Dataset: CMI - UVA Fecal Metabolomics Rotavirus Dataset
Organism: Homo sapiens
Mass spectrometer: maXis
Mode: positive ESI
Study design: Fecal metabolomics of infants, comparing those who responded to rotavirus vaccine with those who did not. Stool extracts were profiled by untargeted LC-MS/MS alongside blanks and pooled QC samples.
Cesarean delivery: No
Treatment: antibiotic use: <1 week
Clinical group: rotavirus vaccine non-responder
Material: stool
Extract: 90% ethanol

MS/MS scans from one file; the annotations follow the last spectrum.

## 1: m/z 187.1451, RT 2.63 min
# s > 30 %
187.1456 [C9H19N2O2+ precursor] 145.1340 [C7H17N2O+ loss of C2H2O] 142.0690 128.1074 [C7H14NO+ loss of C2H5NO] 86.0962 [C5H12N+]
# m 10–30 %
170.1580 146.0620 141.0549 114.0551 [C5H8NO2+ loss of C4H11N] 87.1000
# w ≤ 10 %
169.1357 164.0412 157.1163 153.0556 147.1211 146.9694 146.1350 144.0445 143.0703 139.0469 131.0427 129.1112 128.9894 127.0464 126.0448 126.0152 120.0465 118.0520 114.0890 112.0865 109.1015 107.0682 100.0223 88.0218 85.0653 [C5H9O+] 84.9610
## 2: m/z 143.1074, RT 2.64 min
# s > 30 %
143.1072 [C8H15O2+ precursor] 125.0966 [C8H13O+ loss of H2O]
# m 10–30 %
107.0861 [C8H11+ loss of 2 H2O] 97.1013 [C7H13+ loss of CH2O2] 85.0647 [C5H9O+ loss of C3H6O]
# w ≤ 10 %
126.1010 117.0553 108.0892 86.0968 83.0849 [C6H11+ loss of C2H4O2] 83.0495 [C5H7O+ loss of C3H8O] 81.0696 [C6H9+ loss of C2H6O2]
## 3: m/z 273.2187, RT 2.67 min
# s > 30 %
273.2189 [C14H29N2O3+ precursor] 142.0873 [C7H12NO2+] 86.0964 [C5H12N+] 84.0807 [C5H10N+]
# m 10–30 %
255.2073 [C14H27N2O2+ loss of H2O] 172.0614 159.1145 103.1240 [C5H15N2+] 98.0967 [C6H12N+]
# w ≤ 10 %
260.1747 257.1886 256.1930 [C14H26NO3+ loss of NH3] 256.1569 255.1426 238.1812 238.1475 226.1463 186.1510 179.0790 173.0656 171.1614 166.0916 160.1170 143.0903 140.1070 131.1184 130.0897 129.1026 125.0612 121.0654 [C8H9O+] 107.0502 97.0633 95.0615 [C5H7N2+] 93.0701 87.0992 85.0849
## 4: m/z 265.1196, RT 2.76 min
# s > 30 %
130.0505 [C5H8NO3+ (*C(CCC(N)=O)C(=O)O)]
# m 10–30 %
147.0778 [C5H11N2O3+ (*NC(CCC(N)=O)C(=O)O)] 136.0764 [C8H10NO+ (*NC(=O)Cc1ccccc1)] 129.0663 [C5H9N2O2+] 120.0807 116.0707 91.0542 [C7H7+ benzyl/tropylium] 84.0447 [C4H6NO+]
# w ≤ 10 %
265.1174 [C13H17N2O4+ precursor] 249.1108 248.0933 [C13H14NO4+ loss of NH3] 247.1102 246.1624 204.1041 131.0537 121.0844 117.0728 101.0711 [C4H9N2O+] 92.0587 86.0950 83.0611 [C4H7N2+]
## 5: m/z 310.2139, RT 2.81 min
# s > 30 %
310.2144 [C16H28N3O3+ precursor]
# m 10–30 %
251.1765 [C14H23N2O2+ loss of C2H5NO] 154.0988 [C7H12N3O+] 95.0603 [C5H7N2+]
# w ≤ 10 %
308.1898 293.2120 292.2020 [C16H26N3O2+ loss of H2O] 275.2156 268.2038 [C14H26N3O2+ loss of C2H2O] 252.1808 249.1641 234.1628 233.1663 [C14H21N2O+ loss of C2H7NO2] 231.1886 225.1604 215.1582 207.1490 [C12H19N2O+] 191.1533 167.1561 167.0785 166.0833 145.0768 [C9H9N2+] 144.0684 139.1117 [C9H15O+] 136.0889 [C9H12O+•] 133.0771 [C8H9N2+] 121.0705 120.0835 114.0538 112.0869 [C5H10N3+] 96.0650 95.0845 93.0693 84.0813 83.0515 79.0549
## 6: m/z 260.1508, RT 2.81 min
# s > 30 %
146.0456 [C5H8NO4+] 100.0401 [C4H6NO2+]
# m 10–30 %
214.1454 [C11H20NO3+ loss of CH2O2]
# w ≤ 10 %
260.1522 [C12H22NO5+ precursor] 244.1817 244.1423 243.1227 [C12H19O5+ loss of NH3] 242.1787 215.1506 205.1670 187.1001 181.1038 168.1383 [C10H18NO+ loss of C2H4O4] 167.0665 165.0377 155.0690 151.0785 150.1345 149.0990 147.0521 141.0864 128.0431 118.0683 118.0499 [C4H8NO3+] 117.0704 116.0735 115.0520 112.0752 102.0540 101.0419 99.0799 [C6H11O+] 95.0848 95.0603 90.0557 86.0949 81.0713
## 7: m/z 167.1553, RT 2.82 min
# s > 30 %
167.1557 [C10H19N2+ precursor] 150.1285 [C10H16N+ loss of NH3]
# m 10–30 %
94.0655 [C6H8N+ loss of C4H11N] 86.0966 [C5H12N+ loss of C5H7N]
# w ≤ 10 %
151.1319 133.1033 122.0980 120.0813 96.0801 [C6H10N+ loss of C4H9N] 84.0802 [C5H10N+ loss of C5H9N] 82.0650 [C5H8N+ loss of C5H11N]
## 8: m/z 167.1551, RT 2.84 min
# s > 30 %
167.1554 [C10H19N2+ precursor] 150.1284 [C10H16N+ loss of NH3]
# m 10–30 %
94.0654 [C6H8N+ loss of C4H11N] 86.0965 [C5H12N+ loss of C5H7N]
# w ≤ 10 %
151.1313 151.0726 149.1010 146.1341 138.0557 131.0895 127.0741 123.0818 122.0955 122.0622 120.0824 111.0443 110.0563 109.0523 108.0806 [C7H10N+ loss of C3H9N] 107.0515 105.0700 105.0372 98.0953 96.0807 [C6H10N+ loss of C4H9N] 95.0855 [C7H11+ loss of C3H8N2] 93.0703 84.9612 82.0645 [C5H8N+ loss of C5H11N] 81.0700 [C6H9+ loss of C4H10N2] 81.0318 79.0542 [C6H7+ loss of C4H12N2]
## 9: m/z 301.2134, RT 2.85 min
# s > 30 %
301.2146 [C15H29N2O4+ precursor] 187.1090 [C8H15N2O3+]
# m 10–30 %
255.2091 128.0710 [C6H10NO2+] 114.0918 [C6H12NO+] 84.0805 [C5H10N+]
# w ≤ 10 %
299.1985 256.2088 200.1115 188.1127 180.1011 143.1194 [C7H15N2O+] 142.1227 [C8H16NO+] 132.1020 131.1176 124.0767 121.0644 112.0761 [C6H10NO+] 86.0963 [C5H12N+]
## 10: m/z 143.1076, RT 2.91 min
# s > 30 %
143.1092 125.0967 [C8H13O+ loss of H2O] 97.1015 [C7H13+ loss of CH2O2] 83.0850 [C6H11+ loss of C2H4O2]
# m 10–30 %
107.0858 [C8H11+ loss of 2 H2O] 85.0633
# w ≤ 10 %
139.0311 129.0412 128.1072 128.0334 126.1015 124.9559 109.1051 109.0155 101.0946 98.1045 98.0669 97.9922 97.9696 97.0640 89.0163 87.0656 83.0469 81.0698 [C6H9+ loss of C2H6O2] 79.0534
## 11: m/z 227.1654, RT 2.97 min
# s > 30 %
209.1549 [C13H21O2+ loss of H2O] 151.1122 [C10H15O+ loss of C3H8O2] 127.1122 [C8H15O+] 123.0819 109.1015 [C8H13+]
# m 10–30 %
227.1684 210.1598 191.1436 [C13H19O+ loss of 2 H2O] 173.1358 169.1241 167.1468 149.1337 [C11H17+ loss of C2H6O3] 133.1020 [C10H13+ loss of C3H10O3] 127.0771 125.0971 [C8H13O+] 121.1009 [C9H13+] 107.0858 [C8H11+] 99.0806 [C6H11O+] 97.0662 95.0866 [C7H11+] 93.0701 [C7H9+]
# w ≤ 10 %
215.0931 192.1480 153.0899 152.1169 137.0973 [C9H13O+ loss of C4H10O2] 128.1175 123.1191 119.0860 [C9H11+] 111.0812 [C7H11O+] 110.1049 109.0653 [C7H9O+] 105.0694 [C8H9+] 99.0427 85.0647 [C5H9O+] 81.0708 [C6H9+]
## 12: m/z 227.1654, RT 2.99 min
# s > 30 %
209.1547 [C13H21O2+ loss of H2O] 191.1450 151.1136 127.1122 [C8H15O+] 123.0807 [C8H11O+] 109.1015 [C8H13+]
# m 10–30 %
227.1669 [C13H23O3+ precursor] 210.1594 173.1332 [C13H17+ loss of 3 H2O] 169.1222 [C10H17O2+ loss of C3H6O] 167.1438 [C11H19O+ loss of C2H4O2] 153.0929 149.1322 [C11H17+ loss of C2H6O3] 133.1030 127.0778 125.0972 [C8H13O+] 107.0851 [C8H11+] 99.0798 99.0440 [C5H7O2+]
# w ≤ 10 %
152.1141 149.0589 141.0915 [C8H13O2+ loss of C5H10O] 139.1119 [C9H15O+ loss of C4H8O2] 137.0967 [C9H13O+ loss of C4H10O2] 135.0811 131.0866 [C10H11+ loss of C3H12O3] 129.0886 128.1159 121.1017 [C9H13+] 119.0875 111.0797 110.1038 97.0639 95.0853 [C7H11+] 93.0717 85.0656 [C5H9O+]
## 13: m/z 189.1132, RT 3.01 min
# s > 30 %
189.1135 [C9H17O4+ precursor] 171.1025 [C9H15O3+ loss of H2O] 125.0969 [C8H13O+ loss of CH2O2 + H2O] 97.1012 [C7H13+ loss of C2H4O4]
# m 10–30 %
143.1069 [C8H15O2+ loss of CH2O2] 107.0870 83.0852 [C6H11+]
# w ≤ 10 %
173.1057 172.1070 153.0921 [C9H13O2+ loss of 2 H2O] 135.0825 126.0993 98.1060 93.0698 85.0653 81.0696
## 14: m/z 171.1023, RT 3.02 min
# s > 30 %
125.0970 [C8H13O+ loss of CH2O2] 97.1014 [C7H13+ loss of C2H2O3] 83.0850 [C6H11+ loss of C3H4O3]
# m 10–30 %
107.0855 [C8H11+ loss of CH2O2 + H2O] 81.0705 [C6H9+ loss of C3H6O3]
# w ≤ 10 %
171.1000 143.1031 140.1430 136.0861 135.0850 126.0997 117.0699 111.0809 [C7H11O+ loss of C2H4O2] 101.0970 101.0576 98.1038 93.0686 84.0892 83.0498 [C5H7O+ loss of C4H8O2] 79.0542 [C6H7+ loss of C3H8O3]
## 15: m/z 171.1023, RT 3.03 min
# s > 30 %
125.0972 [C8H13O+ loss of CH2O2] 107.0851 [C8H11+ loss of CH2O2 + H2O] 97.1019 [C7H13+ loss of C2H2O3] 83.0856 [C6H11+ loss of C3H4O3]
# m 10–30 %
81.0690 79.0538 [C6H7+ loss of C3H8O3]
# w ≤ 10 %
155.1048 153.0912 [C9H13O2+ loss of H2O] 135.0844 128.0572 126.0996 125.9960 111.0809 [C7H11O+ loss of C2H4O2] 109.0998 108.0929 101.0950 98.1055 95.0856 95.0506 93.0714 85.0291 84.0897 83.0508
## 16: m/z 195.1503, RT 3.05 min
# s > 30 %
195.1499 [C11H19N2O+ precursor]
# m 10–30 %
137.0602 136.1121 [C9H14N+ loss of C2H5NO] 114.0910 [C6H12NO+ loss of C5H7N] 91.0539 [C7H7+]
# w ≤ 10 %
179.1632 179.1055 178.1242 [C11H16NO+ loss of NH3] 177.1330 173.0131 169.1090 168.1033 168.0795 167.0404 158.1188 151.1173 151.0925 146.0855 143.0661 139.0134 137.0993 135.0820 135.0456 134.0970 [C9H12N+ loss of C2H7NO] 128.0216 124.1139 119.0528 113.1190 109.0109 107.0845 105.0685 95.0619 86.0598 [C4H8NO+] 85.0668 82.0644 [C5H8N+] 81.0719
## 17: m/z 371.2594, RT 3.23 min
# s > 30 %
371.2595 [C24H35O3+ precursor] 353.2482 [C24H33O2+ loss of H2O]
# m 10–30 %
354.2515 335.2370 [C24H31O+ loss of 2 H2O] 225.1648 [C17H21+] 211.1519 197.1331 [C15H17+] 169.1033 159.1175 [C12H15+] 145.1027 143.0842 105.0701 [C8H9+] 95.0849 [C7H11+] 93.0704 [C7H9+]
# w ≤ 10 %
252.1857 245.1568 237.1635 [C18H21+] 229.1602 [C16H21O+] 223.1471 209.1306 199.1516 185.1334 [C14H17+] 183.1165 [C14H15+] 173.1369 171.1167 [C13H15+] 157.1031 155.0857 [C12H11+] 147.1193 142.0785 133.1022 [C10H13+] 131.0873 121.1018 [C9H13+] 121.0659 [C8H9O+] 119.0829 107.0849 [C8H11+] 81.0698 [C6H9+]
## 18: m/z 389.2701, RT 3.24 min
# s > 30 %
371.2601 [C24H35O3+ loss of H2O] 354.2546 353.2509
# m 10–30 %
387.2557 387.2333 372.2616 369.2432 351.2361 335.2405 181.1039 171.1180 [C13H15+] 169.1021 [C13H13+] 159.1179 [C12H15+] 157.1031 155.0857 [C12H11+] 145.1026 [C11H13+] 143.0889 131.0847 121.1025 [C9H13+] 107.0858 [C8H11+] 81.0700 [C6H9+]
# w ≤ 10 %
370.2529 271.1673 245.1542 [C16H21O2+] 217.1498 197.1308 195.1147 185.1361 183.1160 170.1109 165.0685 154.0789 142.0742 109.1005 105.0718 91.0535

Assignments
1 (187.1451): Ion C9H19N2O2+, likely [M+H]+ of C9H18N2O2; structure open.
Structure candidates for C9H18N2O2 [M+H]+, most likely first: N-(5-acetamidopentyl)acetamide, CC(=O)NCCCCCNC(C)=O (0.20) | other (0.80)
2 (143.1074): Ion C8H15O2+, likely [M+H]+ of C8H14O2; structure open.
3 (273.2187): Ion C14H29N2O3+, likely [M+H]+ of C14H28N2O3; structure open.
4 (265.1196): [M+H]+ of Phenylacetylglutamine (C13H16N2O4); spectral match. NC(=O)CCC(NC(=O)Cc1ccccc1)C(=O)O
5 (310.2139): Ion C16H28N3O3+, likely [M+H]+ of C16H27N3O3; structure open.
6 (260.1508): Ion C12H22NO5+, likely [M+H]+ of C12H21NO5; structure open. Class: Carboxylic acids and derivatives.
Structure candidates for C12H21NO5 [M+H]+, most likely first: CCCCCC(=O)CC(NC(C)C(=O)O)C(=O)O (in silico) (0.20) | other (0.80)
7 (167.1553): The ion is C10H19N2+.
8 (167.1551): The ion is C10H19N2+.
9 (301.2134): The ion is C15H29N2O4+.
10 (143.1076): Ion C8H15O2+, likely [M+H]+ of C8H14O2; structure open.
Structure candidates for C8H14O2 [M+H]+, most likely first: CCCC1CCCC(=O)O1 (0.38) | gamma-Octanolactone, CCCCC1CCC(=O)O1 (0.12) | other (0.50)
11 (227.1654): The ion is C13H23O3+.
12 (227.1654): The ion is C13H23O3+.
13 (189.1132): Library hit: Azelaic acid; C9H16O4; [M+H]+; O=C(O)CCCCCCCC(=O)O.
14 (171.1023): The ion is C9H15O3+.
15 (171.1023): The ion is C9H15O3+.
16 (195.1503): The ion is C11H19N2O+.
17 (371.2594): The ion is C24H35O3+.
18 (389.2701): The ion is C24H37O4+.
Structure candidates, most likely first: 3beta-Hydroxy-11-oxo-5beta-chol-8-en-24-oic Acid, CC(CCC(=O)O)C1CCC2C3=C(C(=O)CC21C)C1(C)CCC(O)CC1CC3 as [M+H]+ (0.04) | 3,12-Diketocholanic acid, CC(CCC(=O)O)C1CCC2C3CCC4CC(=O)CCC4(C)C3CC(=O)C12C as [M+H]+ (0.04) | 3beta,7alpha,12alpha-Trihydroxychol-5-en-24-oic Acid, CC(CCC(=O)O)C1CCC2C3C(O)C=C4CC(O)CCC4(C)C3CC(O)C12C as [M+H-H2O]+ (0.03) | other (0.89)
